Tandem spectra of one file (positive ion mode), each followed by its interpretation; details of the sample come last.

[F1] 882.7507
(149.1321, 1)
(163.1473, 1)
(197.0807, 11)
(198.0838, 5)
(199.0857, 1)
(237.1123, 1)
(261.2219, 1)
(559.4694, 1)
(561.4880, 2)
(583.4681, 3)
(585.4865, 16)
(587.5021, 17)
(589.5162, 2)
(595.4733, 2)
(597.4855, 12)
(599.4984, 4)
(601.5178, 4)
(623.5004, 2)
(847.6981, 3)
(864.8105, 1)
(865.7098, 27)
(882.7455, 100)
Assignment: Lipid: TG 53:6 (C56H96O6, [M+NH4]+). Observed at 10.0 min.
Peaks: 197.0807 C10H13O4+; 261.2219 C18H29O+; 561.4880 C36H65O4+; 585.4865 C38H65O4+; 587.5021 C38H67O4+; 595.4733 C39H63O4+; 601.5178 C39H69O4+

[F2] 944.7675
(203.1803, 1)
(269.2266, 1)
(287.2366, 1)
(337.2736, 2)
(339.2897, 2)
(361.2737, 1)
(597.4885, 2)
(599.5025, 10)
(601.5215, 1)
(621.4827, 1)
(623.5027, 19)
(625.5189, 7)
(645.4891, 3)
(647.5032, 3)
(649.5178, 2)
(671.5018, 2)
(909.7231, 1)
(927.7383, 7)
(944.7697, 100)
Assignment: Ion formula C61H102NO6+; adduct and structure open. Class: Glycerolipids. Observed at 10.0 min.
Peaks: 203.1803 C15H23+; 269.2266 C20H29+; 287.2366 C20H31O+; 337.2736 C21H37O3+; 339.2897 C21H39O3+; 597.4885 C39H65O4+; 599.5025 C39H67O4+; 623.5027 C41H67O4+; 625.5189 C41H69O4+; 645.4891 C43H65O4+; 647.5032 C43H67O4+; 649.5178 C43H69O4+; 671.5018 C45H67O4+; 944.7697 C61H102NO6+ precursor

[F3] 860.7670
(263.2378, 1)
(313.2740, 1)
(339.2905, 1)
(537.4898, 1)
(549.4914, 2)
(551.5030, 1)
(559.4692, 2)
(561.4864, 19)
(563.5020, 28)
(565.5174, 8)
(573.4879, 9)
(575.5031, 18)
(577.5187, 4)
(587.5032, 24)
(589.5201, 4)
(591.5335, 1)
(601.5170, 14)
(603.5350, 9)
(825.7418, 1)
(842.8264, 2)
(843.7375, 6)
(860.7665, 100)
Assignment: Ion formula C54H102NO6+; adduct and structure open. Class: Glycerolipids. Observed at 10.4 min.
Peaks: 263.2378 C18H31O+; 339.2905 C21H39O3+; 537.4898 C34H65O4+; 549.4914 C35H65O4+; 561.4864 C36H65O4+; 563.5020 C36H67O4+; 565.5174 C36H69O4+; 573.4879 C37H65O4+; 575.5031 C37H67O4+; 577.5187 C37H69O4+; 587.5032 C38H67O4+; 589.5201 C38H69O4+; 591.5335 C38H71O4+; 601.5170 C39H69O4+; 603.5350 C39H71O4+; 860.7665 C54H102NO6+ precursor

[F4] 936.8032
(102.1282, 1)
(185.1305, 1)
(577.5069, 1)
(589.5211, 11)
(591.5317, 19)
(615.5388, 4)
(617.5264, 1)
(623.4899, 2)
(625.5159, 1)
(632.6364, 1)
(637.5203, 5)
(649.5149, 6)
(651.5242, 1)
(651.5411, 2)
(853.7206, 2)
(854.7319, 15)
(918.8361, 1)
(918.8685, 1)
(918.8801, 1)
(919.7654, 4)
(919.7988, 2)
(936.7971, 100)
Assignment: Level 4: C60H106NO6+. Observed at 10.4 min.
Peaks: 102.1282 C6H16N+; 589.5211 C38H69O4+; 623.4899 C40H65NO4+•; 632.6364 C42H82NO2+; 637.5203 C42H69O4+; 651.5411 C39H73NO6+•; 919.7988 C60H105NO5+•; 936.7971 C60H106NO6+ precursor

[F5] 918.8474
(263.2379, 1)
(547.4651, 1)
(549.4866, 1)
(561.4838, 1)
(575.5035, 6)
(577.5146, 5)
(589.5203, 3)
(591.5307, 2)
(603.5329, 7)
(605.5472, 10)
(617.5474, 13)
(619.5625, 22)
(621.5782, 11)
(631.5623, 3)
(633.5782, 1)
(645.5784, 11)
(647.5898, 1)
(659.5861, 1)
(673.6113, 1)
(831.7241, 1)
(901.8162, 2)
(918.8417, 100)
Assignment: Lipid: TG 55:2 (C58H108O6, [M+NH4]+). Observed at 11.0 min.
Peaks: 575.5035 C37H67O4+; 589.5203 C38H69O4+; 603.5329 C39H71O4+; 673.6113 C44H81O4+; 918.8417 C58H112NO6+ precursor

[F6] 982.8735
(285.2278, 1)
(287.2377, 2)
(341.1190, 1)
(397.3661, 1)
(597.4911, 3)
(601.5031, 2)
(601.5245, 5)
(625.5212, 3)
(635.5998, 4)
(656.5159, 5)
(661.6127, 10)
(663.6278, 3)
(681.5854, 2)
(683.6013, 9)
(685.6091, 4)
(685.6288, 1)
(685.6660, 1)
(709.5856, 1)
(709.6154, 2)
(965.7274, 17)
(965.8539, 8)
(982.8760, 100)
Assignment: triacylglycerol; TG 60:5; C63H112O6; [M+NH4]+. Observed at 11.2 min.
Peaks: 287.2377 C20H31O+; 597.4911 C39H65O4+; 625.5212 C41H69O4+; 635.5998 C41H79O4+; 661.6127 C43H81O4+; 663.6278 C43H83O4+; 681.5854 C45H77O4+; 683.6013 C45H79O4+; 709.6154 C47H81O4+; 965.8539 C63H113O6+ (loss of NH3); 982.8760 C63H116NO6+ precursor

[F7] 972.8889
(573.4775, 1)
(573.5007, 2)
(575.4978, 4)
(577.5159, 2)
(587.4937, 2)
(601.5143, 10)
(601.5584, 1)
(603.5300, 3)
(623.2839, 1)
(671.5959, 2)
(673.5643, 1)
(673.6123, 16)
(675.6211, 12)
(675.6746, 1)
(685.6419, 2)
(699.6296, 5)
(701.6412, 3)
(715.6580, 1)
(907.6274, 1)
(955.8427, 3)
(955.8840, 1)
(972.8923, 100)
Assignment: Ion formula C62H118NO6+; adduct and structure open. Class: Glycerolipids. Observed at 11.3 min.
Peaks: 587.4937 C37H65NO4+•; 601.5584 C40H73O3+; 671.5959 C44H79O4+; 673.6123 C44H81O4+; 675.6211 C43H81NO4+•; 699.6296 C46H83O4+; 715.6580 C47H87O4+; 972.8923 C62H118NO6+ precursor

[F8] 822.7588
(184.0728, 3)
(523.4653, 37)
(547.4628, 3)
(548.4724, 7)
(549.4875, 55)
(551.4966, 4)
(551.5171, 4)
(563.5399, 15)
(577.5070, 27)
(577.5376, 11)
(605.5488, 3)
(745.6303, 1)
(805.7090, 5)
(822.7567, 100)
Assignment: Ion formula C51H100NO6+; adduct and structure open. Class: Glycerolipids. Observed at 11.4 min.
Peaks: 549.4875 C35H65O4+; 563.5399 C37H71O3+; 577.5070 C36H67NO4+•; 605.5488 C39H73O4+; 822.7567 C51H100NO6+ precursor

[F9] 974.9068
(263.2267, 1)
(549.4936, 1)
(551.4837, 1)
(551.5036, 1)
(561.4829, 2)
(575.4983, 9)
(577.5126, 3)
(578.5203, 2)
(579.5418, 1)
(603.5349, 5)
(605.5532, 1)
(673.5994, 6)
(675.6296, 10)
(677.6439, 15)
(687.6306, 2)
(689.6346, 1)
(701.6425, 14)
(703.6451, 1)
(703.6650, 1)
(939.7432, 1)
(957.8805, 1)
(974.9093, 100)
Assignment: Ion formula C62H120NO6+; adduct and structure open. Class: Glycerolipids. Observed at 11.6 min.
Peaks: 551.5036 C35H67O4+; 603.5349 C39H71O4+; 605.5532 C39H73O4+; 673.5994 C43H79NO4+•; 675.6296 C44H83O4+; 677.6439 C44H85O4+; 687.6306 C45H83O4+; 701.6425 C46H85O4+; 703.6650 C46H87O4+; 974.9093 C62H120NO6+ precursor

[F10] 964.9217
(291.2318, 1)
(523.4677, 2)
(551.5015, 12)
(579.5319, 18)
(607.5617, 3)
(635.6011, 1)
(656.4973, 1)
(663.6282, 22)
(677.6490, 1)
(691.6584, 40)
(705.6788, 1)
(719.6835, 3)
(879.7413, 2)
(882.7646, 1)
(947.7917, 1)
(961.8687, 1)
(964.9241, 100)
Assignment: Lipid: TG 58:0 (C61H118O6, [M+NH4]+). Observed at 11.9 min.
Peaks: 551.5015 C35H67O4+; 663.6282 C43H83O4+; 691.6584 C45H87O4+; 964.9241 C61H122NO6+ precursor

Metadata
Source: Homo sapiens
Material: plasma
Time: visit 1
Clinical group: metabolic syndrome
Data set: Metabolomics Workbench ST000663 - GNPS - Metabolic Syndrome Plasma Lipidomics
